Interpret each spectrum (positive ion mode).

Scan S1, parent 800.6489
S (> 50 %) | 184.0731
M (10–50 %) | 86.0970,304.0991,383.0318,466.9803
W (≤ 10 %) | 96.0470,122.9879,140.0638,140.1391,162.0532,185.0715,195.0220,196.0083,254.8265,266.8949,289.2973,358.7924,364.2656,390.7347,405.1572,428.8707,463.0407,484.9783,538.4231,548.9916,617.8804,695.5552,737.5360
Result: Lipid: PC O-38:2 (C46H90NO7P, [M+H]+). Only the total of carbons and double bonds is known. Retention 7.6 min.
Peak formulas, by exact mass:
86.0970 C5H12N+
184.0731 C5H15NO4P+
364.2656 C25H34NO+
538.4231 C28H61NO6P+

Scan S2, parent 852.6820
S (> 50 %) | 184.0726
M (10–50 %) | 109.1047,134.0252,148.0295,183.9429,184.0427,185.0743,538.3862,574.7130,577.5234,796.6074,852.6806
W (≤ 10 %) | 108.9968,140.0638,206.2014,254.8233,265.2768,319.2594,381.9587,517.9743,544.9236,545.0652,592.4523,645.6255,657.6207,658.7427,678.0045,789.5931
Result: ether phosphatidylcholine; PC O-42:4; C50H94NO7P; [M+H]+. Sum composition; the individual chains are not resolved. Retention 8.0 min.
Peak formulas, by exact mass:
184.0726 C5H15NO4P+
538.3862 C27H57NO7P+
592.4523 C35H63NO4P+
852.6806 precursor

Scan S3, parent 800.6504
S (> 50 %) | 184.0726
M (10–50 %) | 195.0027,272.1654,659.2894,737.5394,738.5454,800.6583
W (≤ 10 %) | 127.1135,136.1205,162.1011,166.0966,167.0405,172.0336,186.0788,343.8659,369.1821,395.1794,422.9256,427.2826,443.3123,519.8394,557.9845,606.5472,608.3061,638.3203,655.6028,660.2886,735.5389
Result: Level 3: PC O-38:2 | C46H90NO7P | [M+H]+. Retention 8.1 min.
Peak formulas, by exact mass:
184.0726 C5H15NO4P+
272.1654 C17H22NO2+
369.1821 C19H30O5P+
443.3123 C21H48O7P+
606.5472 C38H72NO4+ (C8H19O3P lost)
655.6028 C44H79O3+ (C2H12NO4P lost)
800.6583 precursor

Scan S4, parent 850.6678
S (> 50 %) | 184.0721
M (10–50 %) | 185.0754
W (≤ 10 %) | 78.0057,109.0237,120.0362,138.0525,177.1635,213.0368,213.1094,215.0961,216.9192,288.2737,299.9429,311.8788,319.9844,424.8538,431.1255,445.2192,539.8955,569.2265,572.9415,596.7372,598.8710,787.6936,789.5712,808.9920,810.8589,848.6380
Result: Lipid: PC O-42:5 (C50H92NO7P, [M+H]+). Sum composition; the individual chains are not resolved. Retention 8.2 min.
Peak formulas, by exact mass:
177.1635 C13H21+
184.0721 C5H15NO4P+

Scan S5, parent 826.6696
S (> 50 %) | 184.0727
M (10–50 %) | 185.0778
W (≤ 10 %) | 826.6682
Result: ether phosphatidylcholine; PC O-40:3; C48H92NO7P; [M+H]+. Sum composition; the individual chains are not resolved. Retention 8.9 min.
Peak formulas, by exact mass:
184.0727 C5H15NO4P+
826.6682 precursor

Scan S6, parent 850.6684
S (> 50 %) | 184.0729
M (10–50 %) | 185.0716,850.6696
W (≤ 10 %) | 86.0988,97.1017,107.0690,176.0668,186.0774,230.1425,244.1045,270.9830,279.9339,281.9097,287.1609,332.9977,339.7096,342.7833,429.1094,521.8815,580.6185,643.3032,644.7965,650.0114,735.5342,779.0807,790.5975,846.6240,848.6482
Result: Lipid: PC O-42:5 (C50H92NO7P, [M+H]+). Sum composition; the individual chains are not resolved. Retention 9.1 min.
Peak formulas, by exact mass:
97.1017 C7H13+
184.0729 C5H15NO4P+
287.1609 C11H28O6P+
735.5342 C43H76O7P+ (C7H17N lost)
850.6696 precursor

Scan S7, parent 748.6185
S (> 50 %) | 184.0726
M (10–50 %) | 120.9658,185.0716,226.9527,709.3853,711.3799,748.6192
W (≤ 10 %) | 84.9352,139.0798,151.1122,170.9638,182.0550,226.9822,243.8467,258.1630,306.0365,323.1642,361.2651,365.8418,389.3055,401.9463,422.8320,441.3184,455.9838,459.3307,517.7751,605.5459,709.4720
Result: Level 3: PC O-34:0 | C42H86NO7P | [M+H]+. Retention 9.3 min.
Peak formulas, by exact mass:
151.1122 C10H15O+
184.0726 C5H15NO4P+
389.3055 C25H41O3+
748.6192 precursor

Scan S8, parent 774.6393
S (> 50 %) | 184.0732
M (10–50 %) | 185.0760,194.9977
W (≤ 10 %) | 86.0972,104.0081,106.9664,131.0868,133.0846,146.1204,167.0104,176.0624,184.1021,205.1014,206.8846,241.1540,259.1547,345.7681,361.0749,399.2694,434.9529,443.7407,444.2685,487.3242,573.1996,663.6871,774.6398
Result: [M+H]+ of PC O-36:1, C44H88NO7P (rule-based lipid annotation). Only the total of carbons and double bonds is known. Retention 9.5 min.
Peak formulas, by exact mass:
86.0972 C5H12N+
167.0104 C4H8O5P+
184.0732 C5H15NO4P+
205.1014 C16H13+
774.6398 precursor

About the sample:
Organism: Homo sapiens
Acquired on: maXis
Material: mouth rinse
Method: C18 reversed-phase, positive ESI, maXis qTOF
Project: Cross Sectional CF Sputum Samples
